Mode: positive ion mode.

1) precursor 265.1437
large [above 15% of base peak] | 109.100 [C8H13+] / 117.054 [C5H9O3+] / 121.100 [C9H13+] / 135.080 [C9H11O+] / 149.095 [C10H13O+] / 159.116 [C12H15+] / 177.090 [C11H13O2+] / 187.111 [C13H15O+] / 191.106 [C12H15O2+] / 201.127 [C14H17O+] / 205.085 [C12H13O3+] / 205.121 [C13H17O2+] / 205.158 / 219.100 [C13H15O3+] / 219.137 [C14H19O2+] / 223.111 / 229.121 [C15H17O2+] / 233.117 [C14H17O3+] / 247.131 [C15H19O3+] / 247.168 / 247.242 / 265.143 [C15H21O4+ (precursor)]
ID: Ion formula C15H21O4+; adduct and structure open. tR 24 s.

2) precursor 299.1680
large [above 15% of base peak] | 57.070 [C4H9+] / 71.085 [C5H11+] / 85.101 [C6H13+] / 91.054 [C7H7+] / 103.075 [C5H11O2+] / 159.010 [C6H7O3S+] / 281.155 [C16H25O2S+] / 299.167 [C16H27O3S+ (precursor)]
small [below 15%] | 69.070 [C5H9+] / 83.085 [C6H11+] / 95.085 [C7H11+] / 97.101 [C7H13+] / 105.069 [C8H9+] / 117.091 [C6H13O2+] / 119.085 [C9H11+] / 133.064 [C9H9O+] / 135.116 [C10H15+] / 177.021 / 185.026 [C8H9O3S+] / 253.195 / 271.168 / 281.118
ID: Ion formula C16H27O3S+; adduct and structure open. Likely class: Benzene and substituted derivatives. tR 27 s.

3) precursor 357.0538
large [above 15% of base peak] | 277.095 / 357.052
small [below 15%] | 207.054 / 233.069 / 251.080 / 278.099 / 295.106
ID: No annotation. tR 40 s.

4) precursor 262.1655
large [above 15% of base peak] | 85.028 [C4H5O2+] / 145.049 [C6H9O4+] / 262.164 [C12H24NO5+ (precursor)]
small [below 15%] | 60.080 [C3H10N+] / 86.096 / 101.059 [C5H9O2+] / 103.039 [C4H7O3+] / 114.065 / 144.101 [C7H14NO2+] / 159.065 [C7H11O4+] / 173.080 [C8H13O4+] / 185.081 [C9H13O4+] / 189.065 / 203.092 / 204.123 [C9H18NO4+] / 218.092 / 244.102
ID: Fragments are those of a acylcarnitine. Mass fits CAR 5:0;O, C12H23NO5, as [M+H]+. The places of the oxygens and of any double bond are not determined. tR 60 s.

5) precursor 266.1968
large [above 15% of base peak] | 190.143 [C9H20NO3+] / 266.196 [C12H28NO5+ (precursor)]
small [below 15%] | 114.091 / 132.102 / 146.117 / 204.159 / 248.185 [C12H26NO4+]
ID: C12H28NO5+; most likely C12H27NO5 as [M+H]+. No structure assigned. tR 61 s.
Chance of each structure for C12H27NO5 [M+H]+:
- CC(O)COCCN(CCO)CCOCC(C)O (in silico): 0.15
- OCCCOCCN(CCO)CCOCCCO (in silico): 0.05
- not listed: 0.80

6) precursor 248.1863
large [above 15% of base peak] | 174.149 [C9H20NO2+] / 230.175 [C12H24NO3+] / 248.185 [C12H26NO4+ (precursor)]
small [below 15%] | 98.096 [C6H12N+] / 114.091 / 115.075 / 116.107 [C6H14NO+] / 156.138 [C9H18NO+] / 172.133 [C9H18NO2+] / 176.118 / 188.127 / 212.164 / 220.107 / 231.076
ID: C12H26NO4+; most likely C12H25NO4 as [M+H]+. No structure assigned. tR 62 s.

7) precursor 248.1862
large [above 15% of base peak] | 174.148 [C9H20NO2+] / 230.174 [C12H24NO3+] / 248.185 [C12H26NO4+ (precursor)]
small [below 15%] | 98.096 [C6H12N+] / 115.075 / 116.107 [C6H14NO+] / 156.138 [C9H18NO+] / 172.133 [C9H18NO2+] / 176.118 / 188.128 / 212.164
ID: C12H26NO4+; most likely C12H25NO4 as [M+H]+. No structure assigned. tR 64 s.

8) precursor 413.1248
large [above 15% of base peak] | 97.028 [C5H5O2+] / 136.061 [C5H6N5+]
small [below 15%] | 122.027 / 130.049 [C5H8NO3+] / 162.021 [C5H8NO3S+] / 164.037 / 200.037 [C8H10NO3S+] / 218.048 [C8H12NO4S+] / 242.048
ID: C15H21N6O6S+; most likely C15H20N6O6S as [M+H]+. No structure assigned. Likely class: 5'-deoxyribonucleosides. tR 69 s.
Chance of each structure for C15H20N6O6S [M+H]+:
- CC(=O)NC(CSCC1OC(n2cnc3c(N)ncnc32)C(O)C1O)C(=O)O (in silico): 0.22
- not listed: 0.78

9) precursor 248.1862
large [above 15% of base peak] | 174.148 [C9H20NO2+] / 230.174 [C12H24NO3+] / 248.185 [C12H26NO4+ (precursor)]
small [below 15%] | 98.096 [C6H12N+] / 115.075 / 116.107 [C6H14NO+] / 156.138 [C9H18NO+] / 162.101 / 172.132 [C9H18NO2+] / 176.118 / 188.127 / 202.097 / 206.093 / 212.164 / 230.092 / 230.118
ID: C12H26NO4+; most likely C12H25NO4 as [M+H]+. No structure assigned. tR 74 s.

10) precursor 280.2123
large [above 15% of base peak] | 204.159 [C10H22NO3+] / 280.212 [C13H30NO5+ (precursor)]
small [below 15%] | 128.106 [C7H14NO+] / 136.061 / 146.117 / 186.148 [C10H20NO2+] / 262.111 / 262.201 [C13H28NO4+]
ID: C13H30NO5+; most likely C13H29NO5 as [M+H]+. No structure assigned. tR 76 s.

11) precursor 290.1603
large [above 15% of base peak] | 147.065 [C6H11O4+] / 213.075 [C10H13O5+] / 231.086 [C10H15O6+] / 290.160 [C13H24NO6+ (precursor)]
small [below 15%] | 60.080 [C3H10N+] / 85.027 / 101.059 [C5H9O2+] / 111.044 [C6H7O2+] / 127.049 / 129.054 [C6H9O3+] / 144.101 [C7H14NO2+] / 195.112 / 203.081 / 219.077 / 226.071 / 272.102 / 273.086 / 285.094
ID: Fragments are those of a acylcarnitine. Mass fits CAR 6:1;O2, C13H23NO6, as [M+H]+. tR 78 s.

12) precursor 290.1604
large [above 15% of base peak] | 213.075 [C10H13O5+] / 231.086 [C10H15O6+] / 290.161 [C13H24NO6+ (precursor)]
small [below 15%] | 60.080 / 60.083 / 85.027 / 85.032 / 101.059 [C5H9O2+] / 111.044 [C6H7O2+] / 127.048 / 129.054 [C6H9O3+] / 144.102 [C7H14NO2+] / 147.065 [C6H11O4+] / 195.112 / 202.097 / 211.143 / 216.123 / 219.076 / 226.070 / 228.113 / 272.103 / 285.094
ID: Fragments are those of a acylcarnitine. Mass fits CAR 6:1;O2, C13H23NO6, as [M+H]+. tR 79 s.

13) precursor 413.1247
large [above 15% of base peak] | 97.028 [C5H5O2+] / 136.061 [C5H6N5+]
small [below 15%] | 84.081 / 122.027 / 130.049 [C5H8NO3+] / 162.021 [C5H8NO3S+] / 164.036 / 200.037 [C8H10NO3S+] / 218.047 [C8H12NO4S+] / 242.047 / 395.144
ID: C15H21N6O6S+; most likely C15H20N6O6S as [M+H]+. No structure assigned. Likely class: 5'-deoxyribonucleosides. tR 80 s.
Chance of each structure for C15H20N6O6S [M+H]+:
- CC(=O)NC(CSCC1OC(n2cnc3c(N)ncnc32)C(O)C1O)C(=O)O (in silico): 0.22
- not listed: 0.78

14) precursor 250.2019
large [above 15% of base peak] | 174.148 [C9H20NO2+] / 250.201 [C12H28NO4+ (precursor)]
small [below 15%] | 98.096 / 116.107 / 156.138 [C9H18NO+] / 208.060 / 232.061 / 232.095 / 232.191 [C12H26NO3+]
ID: C12H28NO4+; most likely C12H27NO4 as [M+H]+. No structure assigned. tR 83 s.
Chance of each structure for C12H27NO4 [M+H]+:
- CC(O)COC(C)CN(CC(C)O)CC(C)O (in silico): 0.13
- not listed: 0.87

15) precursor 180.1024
large [above 15% of base peak] | 134.096 [C9H12N+] / 162.091 [C10H12NO+] / 180.101 [C10H14NO2+ (precursor)]
small [below 15%] | 120.080 / 138.091 / 148.075 / 152.070 / 152.106 / 162.055
ID: C10H14NO2+; most likely C10H13NO2 as [M+H]+. No structure assigned. tR 85 s.
Chance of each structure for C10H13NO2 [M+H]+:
- N-Methylphenylalanine, CNC(Cc1ccccc1)C(=O)O: 0.06
- fusaric acid, CCCCc1ccc(C(=O)O)nc1: 0.04
- not listed: 0.90

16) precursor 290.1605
large [above 15% of base peak] | 231.086 [C10H15O6+] / 290.160 [C13H24NO6+ (precursor)]
small [below 15%] | 60.080 [C3H10N+] / 85.028 [C4H5O2+] / 101.059 [C5H9O2+] / 103.039 [C4H7O3+] / 111.044 [C6H7O2+] / 129.054 [C6H9O3+] / 144.102 [C7H14NO2+] / 147.065 [C6H11O4+] / 195.112 / 213.075 [C10H13O5+] / 226.070 / 267.082 / 272.101
ID: Fragments are those of a acylcarnitine. Mass fits CAR 6:1;O2, C13H23NO6, as [M+H]+. tR 90 s.

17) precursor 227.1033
large [above 15% of base peak] | 84.044 [C4H6NO+ from *C1CCC(=O)N1] / 116.070 [C5H10NO2+] / 181.097 [C9H13N2O2+] / 209.091 [C10H13N2O3+] / 227.102 [C10H15N2O4+ (precursor)]
small [below 15%] | 70.065 [C4H8N+ pyrrolinium (proline/pyrrolidine immonium)] / 84.080 [C5H10N+] / 181.133
ID: Putatively PyroGlu-Pro (C10H14N2O4, [M+H]+): O=C1CCC(C(=O)N2CCCC2C(=O)O)N1. (Carboxylic acids and derivatives). tR 90 s.

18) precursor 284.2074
large [above 15% of base peak] | 89.059 [C4H9O2+] / 133.085 [C6H13O3+] / 239.148 [C10H23O6+]
small [below 15%] | 107.070 / 151.096 [C6H15O4+] / 177.112 / 195.122 [C8H19O5+] / 240.151
ID: C12H30NO6+; most likely C12H26O6 as [M+NH4]+. No structure assigned. Likely class: Organooxygen compounds. tR 99 s.
Chance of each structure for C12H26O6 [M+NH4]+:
- 3,6,9,12,15-Pentaoxaheptadecan-1-ol, CCOCCOCCOCCOCCOCCO: 0.52
- not listed: 0.48

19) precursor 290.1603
large [above 15% of base peak] | 231.086 [C10H15O6+] / 290.160 [C13H24NO6+ (precursor)]
small [below 15%] | 60.080 [C3H10N+] / 85.028 [C4H5O2+] / 101.059 [C5H9O2+] / 103.039 [C4H7O3+] / 129.054 [C6H9O3+] / 144.101 [C7H14NO2+] / 147.065 [C6H11O4+] / 213.075 [C10H13O5+] / 221.069 / 232.089
ID: Ion formula C13H24NO6+; adduct and structure open. tR 106 s.

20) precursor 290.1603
large [above 15% of base peak] | 85.028 [C4H5O2+] / 129.054 [C6H9O3+] / 231.086 [C10H15O6+] / 290.159 [C13H24NO6+ (precursor)]
small [below 15%] | 60.080 [C3H10N+] / 101.059 [C5H9O2+] / 103.038 [C4H7O3+] / 144.101 [C7H14NO2+] / 147.065 [C6H11O4+] / 213.075 [C10H13O5+] / 232.089 / 245.092
ID: Ion formula C13H24NO6+; adduct and structure open. tR 107 s.

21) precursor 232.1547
large [above 15% of base peak] | 85.028 [C4H5O2+] / 173.081 [C8H13O4+] / 232.154 [C11H22NO4+ (precursor)]
small [below 15%] | 60.080 [C3H10N+] / 94.065 / 95.060 / 144.102 [C7H14NO2+] / 188.118
ID: [M+H]+ of CAR 4:0, C11H21NO4 (rule-based lipid annotation). The spectrum gives chain length, not branching or attachment site. tR 113 s.

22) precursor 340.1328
large [above 15% of base peak] | 132.101 [C6H14NO2+] / 189.069 [C7H13N2O2S+] / 278.159 / 322.138 / 323.105 [C15H19N2O4S+]
small [below 15%] | 88.075 [C4H10NO+] / 107.049 [C7H7O+] / 130.086 [C6H12NO2+] / 147.112 [C6H15N2O2+] / 156.076 / 160.042 [C6H10NO2S+] / 191.081 [C10H11N2O2+] / 204.134 / 223.070 [C10H11N2O4+] / 229.063 [C9H13N2O3S+] / 277.099 [C14H17N2O2S+] / 282.190 / 294.138 / 294.180 / 295.109 [C14H19N2O3S+] / 305.094 [C15H17N2O3S+] / 321.143
ID: Ion formula C15H22N3O4S+; adduct and structure open. Likely class: Carboxylic acids and derivatives. tR 113 s.

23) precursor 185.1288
large [above 15% of base peak] | 125.107 [C7H13N2+] / 126.091 [C7H12NO+] / 143.118 [C7H15N2O+] / 185.128 [C9H17N2O2+ (precursor)]
small [below 15%] | 100.075 [C5H10NO+] / 167.118
ID: Ion formula C9H17N2O2+; adduct and structure open. Likely class: Pyrrolidines. tR 116 s.

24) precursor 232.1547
large [above 15% of base peak] | 85.028 [C4H5O2+] / 173.080 [C8H13O4+] / 232.153 [C11H22NO4+ (precursor)]
small [below 15%] | 60.080 [C3H10N+] / 144.101 [C7H14NO2+] / 188.118
ID: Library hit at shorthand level: CAR 4:0 | C11H21NO4 | [M+H]+. The spectrum gives chain length, not branching or attachment site. tR 116 s.

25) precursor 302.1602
large [above 15% of base peak] | 197.081 [C10H13O4+] / 243.086 [C11H15O6+] / 302.160 [C14H24NO6+ (precursor)]
small [below 15%] | 60.080 [C3H10N+] / 71.049 / 85.028 [C4H5O2+] / 102.091 [C5H12NO+] / 113.059 [C6H9O2+] / 123.044 [C7H7O2+] / 141.054 [C7H9O3+] / 144.101 [C7H14NO2+] / 159.065 [C7H11O4+] / 225.075 [C11H13O5+] / 228.195 / 242.138 / 284.148
ID: Level 3: CAR 7:2;O2 | C14H23NO6 | [M+H]+. tR 117 s.

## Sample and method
Source given for the study: environmental samples
Acquired on: LTQ Orbitrap Elite
Sample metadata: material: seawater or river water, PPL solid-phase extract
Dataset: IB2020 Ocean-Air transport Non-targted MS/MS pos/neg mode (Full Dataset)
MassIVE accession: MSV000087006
